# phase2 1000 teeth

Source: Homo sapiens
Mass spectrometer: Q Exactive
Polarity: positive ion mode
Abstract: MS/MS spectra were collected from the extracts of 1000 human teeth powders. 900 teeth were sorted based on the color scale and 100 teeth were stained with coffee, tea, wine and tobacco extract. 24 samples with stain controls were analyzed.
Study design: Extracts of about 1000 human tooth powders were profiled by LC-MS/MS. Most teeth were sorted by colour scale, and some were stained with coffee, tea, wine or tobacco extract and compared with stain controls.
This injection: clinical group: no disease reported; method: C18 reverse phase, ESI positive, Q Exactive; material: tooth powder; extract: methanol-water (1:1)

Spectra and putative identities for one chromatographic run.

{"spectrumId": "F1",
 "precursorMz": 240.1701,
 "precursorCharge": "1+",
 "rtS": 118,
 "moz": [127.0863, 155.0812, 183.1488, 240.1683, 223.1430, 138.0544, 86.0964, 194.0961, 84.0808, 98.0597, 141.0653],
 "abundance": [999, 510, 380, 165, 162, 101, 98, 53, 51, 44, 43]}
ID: The ion is C12H22N3O2+.
Peak formulas, by exact mass: m/z 240.1683 precursor; m/z 223.1430 C12H19N2O2+; m/z 183.1488 C10H19N2O+; m/z 155.0812 C7H11N2O2+; m/z 141.0653 C6H9N2O2+; m/z 138.0544 C7H8NO2+; m/z 127.0863 C6H11N2O+; m/z 98.0597 C5H8NO+; m/z 86.0964 C5H12N+; m/z 84.0808 C5H10N+

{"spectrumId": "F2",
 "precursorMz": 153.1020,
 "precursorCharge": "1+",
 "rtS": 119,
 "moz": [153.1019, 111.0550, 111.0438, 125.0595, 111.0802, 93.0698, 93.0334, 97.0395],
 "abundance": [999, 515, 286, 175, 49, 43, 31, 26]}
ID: The ion is C8H13N2O+.
Peak formulas, by exact mass: m/z 153.1019 precursor; m/z 111.0802 C7H11O+; m/z 111.0550 C5H7N2O+; m/z 97.0395 C4H5N2O+; m/z 93.0698 C7H9+; m/z 93.0334 C6H5O+

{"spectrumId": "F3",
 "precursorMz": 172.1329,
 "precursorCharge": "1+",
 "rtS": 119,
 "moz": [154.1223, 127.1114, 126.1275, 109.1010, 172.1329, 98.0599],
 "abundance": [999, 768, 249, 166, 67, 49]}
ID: Ion C9H18NO2+, likely [M+H]+ of C9H17NO2; structure open.
Peak formulas, by exact mass: m/z 172.1329 precursor; m/z 154.1223 C9H16NO+; m/z 127.1114 C8H15O+; m/z 126.1275 C8H16N+; m/z 109.1010 C8H13+; m/z 98.0599 C5H8NO+

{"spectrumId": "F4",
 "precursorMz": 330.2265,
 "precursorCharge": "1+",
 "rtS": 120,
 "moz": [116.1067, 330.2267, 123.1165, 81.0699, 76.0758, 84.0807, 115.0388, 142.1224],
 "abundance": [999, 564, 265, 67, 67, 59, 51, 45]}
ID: Ion C17H32NO5+, likely [M+H]+ of C17H31NO5; structure open. Likely class: Fatty Acyls.
Possible structures for C17H31NO5 [M+H]+ (probability): COCCN1C(C)(C)CC(OC(=O)CCCC(=O)O)CC1(C)C (in silico) 0.09; COCCN1C(C)(C)CC(OC(=O)CCC(=O)OC)CC1(C)C (in silico) 0.06; not listed 0.85
Peak formulas, by exact mass: m/z 330.2267 precursor; m/z 142.1224 C8H16NO+; m/z 123.1165 C9H15+; m/z 116.1067 C6H14NO+; m/z 115.0388 C5H7O3+; m/z 84.0807 C5H10N+; m/z 81.0699 C6H9+; m/z 76.0758 C3H10NO+

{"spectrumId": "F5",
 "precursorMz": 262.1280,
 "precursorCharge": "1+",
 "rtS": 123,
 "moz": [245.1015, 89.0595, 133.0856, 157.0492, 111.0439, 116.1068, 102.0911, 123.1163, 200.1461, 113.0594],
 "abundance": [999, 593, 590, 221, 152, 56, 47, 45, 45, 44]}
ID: The ion is C11H20NO6+.
Peak formulas, by exact mass: m/z 245.1015 C11H17O6+; m/z 157.0492 C7H9O4+; m/z 133.0856 C6H13O3+; m/z 123.1163 C9H15+; m/z 113.0594 C6H9O2+; m/z 111.0439 C6H7O2+; m/z 89.0595 C4H9O2+

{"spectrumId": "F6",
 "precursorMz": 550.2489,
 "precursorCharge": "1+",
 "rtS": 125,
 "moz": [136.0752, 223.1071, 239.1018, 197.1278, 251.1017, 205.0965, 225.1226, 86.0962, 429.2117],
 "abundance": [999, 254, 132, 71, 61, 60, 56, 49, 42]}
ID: Ion C25H36N5O9+, likely [M+H]+ of C25H35N5O9; structure open. Likely class: Polypeptides.
Possible structures for C25H35N5O9 [M+H]+ (probability): CC(C)CC(NC(=O)C1CCC(=O)N1)C(=O)NC(CO)C(=O)NC(Cc1ccc(O)cc1)C(=O)NCC(=O)O (in silico) 0.12; CCC(C)C(NC(=O)C1CCC(=O)N1)C(=O)NC(CO)C(=O)NC(Cc1ccc(O)cc1)C(=O)NCC(=O)O (in silico) 0.04; not listed 0.84
Peak formulas, by exact mass: m/z 251.1017 C12H15N2O4+; m/z 239.1018 C11H15N2O4+; m/z 225.1226 C11H17N2O3+; m/z 223.1071 C11H15N2O3+; m/z 205.0965 C11H13N2O2+; m/z 197.1278 C10H17N2O2+; m/z 136.0752 C8H10NO+; m/z 86.0962 C5H12N+

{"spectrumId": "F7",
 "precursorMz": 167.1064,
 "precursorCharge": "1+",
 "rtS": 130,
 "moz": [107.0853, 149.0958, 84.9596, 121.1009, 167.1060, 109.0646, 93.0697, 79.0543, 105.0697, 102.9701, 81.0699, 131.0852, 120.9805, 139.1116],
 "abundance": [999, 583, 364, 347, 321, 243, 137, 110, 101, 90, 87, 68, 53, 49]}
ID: The ion is C10H15O2+. May be an in-source fragment.
Peak formulas, by exact mass: m/z 167.1060 precursor; m/z 149.0958 C10H13O+; m/z 139.1116 C9H15O+; m/z 131.0852 C10H11+; m/z 121.1009 C9H13+; m/z 109.0646 C7H9O+; m/z 107.0853 C8H11+; m/z 105.0697 C8H9+; m/z 93.0697 C7H9+; m/z 81.0699 C6H9+; m/z 79.0543 C6H7+

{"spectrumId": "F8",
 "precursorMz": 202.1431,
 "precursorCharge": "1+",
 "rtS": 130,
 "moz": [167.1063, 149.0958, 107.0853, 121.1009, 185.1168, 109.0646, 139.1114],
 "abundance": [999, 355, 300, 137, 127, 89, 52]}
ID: Ion C10H20NO3+, likely [M+NH4]+ of C10H16O3; structure open. Likely class: Lactones.
Possible structures for C10H16O3 [M+NH4]+ (probability): CC(=O)CCCCC1CCC(=O)O1 (in silico) 0.17; CC(=O)CCC1CC(=O)OC1(C)C 0.03; 6,6-dimethyl-5-(2-oxopropyl)oxan-2-one, CC(=O)CC1CCC(=O)OC1(C)C 0.03; not listed 0.77
Peak formulas, by exact mass: m/z 185.1168 C10H17O3+; m/z 167.1063 C10H15O2+; m/z 149.0958 C10H13O+; m/z 139.1114 C9H15O+; m/z 121.1009 C9H13+; m/z 109.0646 C7H9O+; m/z 107.0853 C8H11+

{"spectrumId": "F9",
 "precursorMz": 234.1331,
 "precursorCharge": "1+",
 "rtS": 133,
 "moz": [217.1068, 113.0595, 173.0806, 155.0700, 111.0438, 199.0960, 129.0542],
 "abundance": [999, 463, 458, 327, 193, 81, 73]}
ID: The ion is C10H20NO5+.
Peak formulas, by exact mass: m/z 217.1068 C10H17O5+; m/z 199.0960 C10H15O4+; m/z 173.0806 C8H13O4+; m/z 155.0700 C8H11O3+; m/z 129.0542 C6H9O3+; m/z 113.0595 C6H9O2+; m/z 111.0438 C6H7O2+

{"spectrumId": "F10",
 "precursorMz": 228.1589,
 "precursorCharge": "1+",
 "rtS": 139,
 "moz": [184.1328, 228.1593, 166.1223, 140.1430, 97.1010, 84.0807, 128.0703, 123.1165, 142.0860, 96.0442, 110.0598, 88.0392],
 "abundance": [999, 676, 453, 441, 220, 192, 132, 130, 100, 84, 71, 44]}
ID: The ion is C12H22NO3+.
Peak formulas, by exact mass: m/z 228.1593 precursor; m/z 184.1328 C10H18NO2+; m/z 166.1223 C10H16NO+; m/z 142.0860 C7H12NO2+; m/z 140.1430 C9H18N+; m/z 128.0703 C6H10NO2+; m/z 123.1165 C9H15+; m/z 110.0598 C6H8NO+; m/z 97.1010 C7H13+; m/z 96.0442 C5H6NO+; m/z 88.0392 C3H6NO2+; m/z 84.0807 C5H10N+

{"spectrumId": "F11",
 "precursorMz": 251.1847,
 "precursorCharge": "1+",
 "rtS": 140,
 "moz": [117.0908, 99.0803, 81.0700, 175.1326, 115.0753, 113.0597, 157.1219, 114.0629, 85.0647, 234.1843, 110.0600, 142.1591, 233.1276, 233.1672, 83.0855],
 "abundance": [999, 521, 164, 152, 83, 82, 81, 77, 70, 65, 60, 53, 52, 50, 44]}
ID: Ion C12H27O5+, likely [M+H]+ of C12H26O5; structure open. Likely class: Organooxygen compounds.
Possible structures for C12H26O5 [M+H]+ (probability): 2,2'-(Oxydimethanediyl)bis(2-ethylpropane-1,3-diol), CCC(CO)(CO)COCC(CC)(CO)CO 0.06; CCC(CO)(COCC(C)O)COCC(C)O (in silico) 0.06; not listed 0.88
Peak formulas, by exact mass: m/z 175.1326 C9H19O3+; m/z 157.1219 C9H17O2+; m/z 117.0908 C6H13O2+; m/z 115.0753 C6H11O2+; m/z 113.0597 C6H9O2+; m/z 99.0803 C6H11O+; m/z 85.0647 C5H9O+; m/z 83.0855 C6H11+; m/z 81.0700 C6H9+

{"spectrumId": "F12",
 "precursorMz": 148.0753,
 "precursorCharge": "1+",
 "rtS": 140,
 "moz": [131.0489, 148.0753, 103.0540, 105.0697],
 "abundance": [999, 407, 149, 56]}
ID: The ion is C9H10NO+. Likely class: Cinnamic acids and derivatives.
Peak formulas, by exact mass: m/z 148.0753 precursor; m/z 131.0489 C9H7O+; m/z 105.0697 C8H9+; m/z 103.0540 C8H7+

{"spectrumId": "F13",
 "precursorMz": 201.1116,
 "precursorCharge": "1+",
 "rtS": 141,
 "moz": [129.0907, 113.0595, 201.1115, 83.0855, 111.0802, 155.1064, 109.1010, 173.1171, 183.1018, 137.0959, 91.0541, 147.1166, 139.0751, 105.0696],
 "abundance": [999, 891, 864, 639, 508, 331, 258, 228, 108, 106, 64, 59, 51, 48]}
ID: The ion is C10H17O4+.
Peak formulas, by exact mass: m/z 201.1115 precursor; m/z 183.1018 C10H15O3+; m/z 173.1171 C9H17O3+; m/z 155.1064 C9H15O2+; m/z 139.0751 C8H11O2+; m/z 137.0959 C9H13O+; m/z 129.0907 C7H13O2+; m/z 113.0595 C6H9O2+; m/z 111.0802 C7H11O+; m/z 109.1010 C8H13+; m/z 105.0696 C8H9+; m/z 91.0541 C7H7+; m/z 83.0855 C6H11+

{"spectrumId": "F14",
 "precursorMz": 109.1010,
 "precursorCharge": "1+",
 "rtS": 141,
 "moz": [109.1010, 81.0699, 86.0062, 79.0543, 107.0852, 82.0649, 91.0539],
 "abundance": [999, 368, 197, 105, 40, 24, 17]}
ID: The ion is C8H13+. May be an in-source fragment.
Peak formulas, by exact mass: m/z 109.1010 precursor; m/z 81.0699 C6H9+; m/z 79.0543 C6H7+

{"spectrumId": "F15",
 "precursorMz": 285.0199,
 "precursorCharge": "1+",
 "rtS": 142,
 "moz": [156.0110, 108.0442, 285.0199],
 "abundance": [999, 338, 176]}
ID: Putatively Sulfachloropyridazine (C10H9ClN4O2S, [M+H]+): Nc1ccc(S(=O)(=O)Nc2ccc(Cl)nn2)cc1. Belongs to Benzene and substituted derivatives.
Peak formulas, by exact mass: m/z 285.0199 precursor; m/z 156.0110 C6H6NO2S+ from *S(=O)(=O)c1ccc(N)cc1; m/z 108.0442 C6H6NO+

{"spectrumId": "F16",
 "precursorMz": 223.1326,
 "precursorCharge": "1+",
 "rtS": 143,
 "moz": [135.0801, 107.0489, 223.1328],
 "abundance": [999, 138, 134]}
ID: The ion is C13H19O3+.
Peak formulas, by exact mass: m/z 223.1328 precursor; m/z 135.0801 C9H11O+; m/z 107.0489 C7H7O+

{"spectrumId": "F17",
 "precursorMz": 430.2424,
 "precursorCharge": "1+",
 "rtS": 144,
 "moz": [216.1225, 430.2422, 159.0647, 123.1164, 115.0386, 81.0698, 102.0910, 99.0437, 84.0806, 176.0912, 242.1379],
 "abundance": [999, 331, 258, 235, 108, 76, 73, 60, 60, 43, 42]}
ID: The ion is C21H36NO8+. Likely class: Carboxylic acids and derivatives.
Peak formulas, by exact mass: m/z 430.2422 precursor; m/z 242.1379 C12H20NO4+; m/z 216.1225 C10H18NO4+; m/z 176.0912 C7H14NO4+; m/z 159.0647 C7H11O4+; m/z 123.1164 C9H15+; m/z 115.0386 C5H7O3+; m/z 102.0910 C5H12NO+; m/z 99.0437 C5H7O2+; m/z 84.0806 C5H10N+; m/z 81.0698 C6H9+

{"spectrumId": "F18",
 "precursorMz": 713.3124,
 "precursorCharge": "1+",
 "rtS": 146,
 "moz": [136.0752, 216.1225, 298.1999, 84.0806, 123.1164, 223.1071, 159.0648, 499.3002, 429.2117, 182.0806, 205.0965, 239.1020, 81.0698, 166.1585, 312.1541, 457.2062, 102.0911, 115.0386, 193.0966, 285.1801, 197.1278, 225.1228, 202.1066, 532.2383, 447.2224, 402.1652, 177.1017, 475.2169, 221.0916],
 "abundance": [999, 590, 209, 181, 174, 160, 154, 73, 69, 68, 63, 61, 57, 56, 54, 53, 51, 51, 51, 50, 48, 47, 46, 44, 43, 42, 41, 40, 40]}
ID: Ion C34H45N6O11+, likely [M+H]+ of C34H44N6O11; structure open. Likely class: Polypeptides.
Possible structures for C34H44N6O11 [M+H]+ (probability): CC(C)CC(NC(=O)C1CCC(=O)N1)C(=O)NC(CO)C(=O)NC(Cc1ccc(O)cc1)C(=O)NCC(=O)NC(Cc1ccc(O)cc1)C(=O)O (in silico) 0.14; CCC(C)C(NC(=O)C1CCC(=O)N1)C(=O)NC(CO)C(=O)NC(Cc1ccc(O)cc1)C(=O)NCC(=O)NC(Cc1ccc(O)cc1)C(=O)O (in silico) 0.04; not listed 0.82
Peak formulas, by exact mass: m/z 532.2383 C25H34N5O8+; m/z 402.1652 C20H24N3O6+; m/z 312.1541 C14H22N3O5+; m/z 298.1999 C16H28NO4+; m/z 285.1801 C14H25N2O4+; m/z 239.1020 C11H15N2O4+; m/z 225.1228 C11H17N2O3+; m/z 223.1071 C11H15N2O3+; m/z 221.0916 C11H13N2O3+; m/z 216.1225 C10H18NO4+; m/z 205.0965 C11H13N2O2+; m/z 202.1066 C9H16NO4+; m/z 197.1278 C10H17N2O2+; m/z 193.0966 C10H13N2O2+; m/z 182.0806 C9H12NO3+; m/z 177.1017 C10H13N2O+; m/z 166.1585 C11H20N+; m/z 159.0648 C7H11O4+; m/z 136.0752 C8H10NO+; m/z 123.1164 C9H15+; m/z 115.0386 C5H7O3+; m/z 102.0911 C5H12NO+; m/z 84.0806 C5H10N+; m/z 81.0698 C6H9+
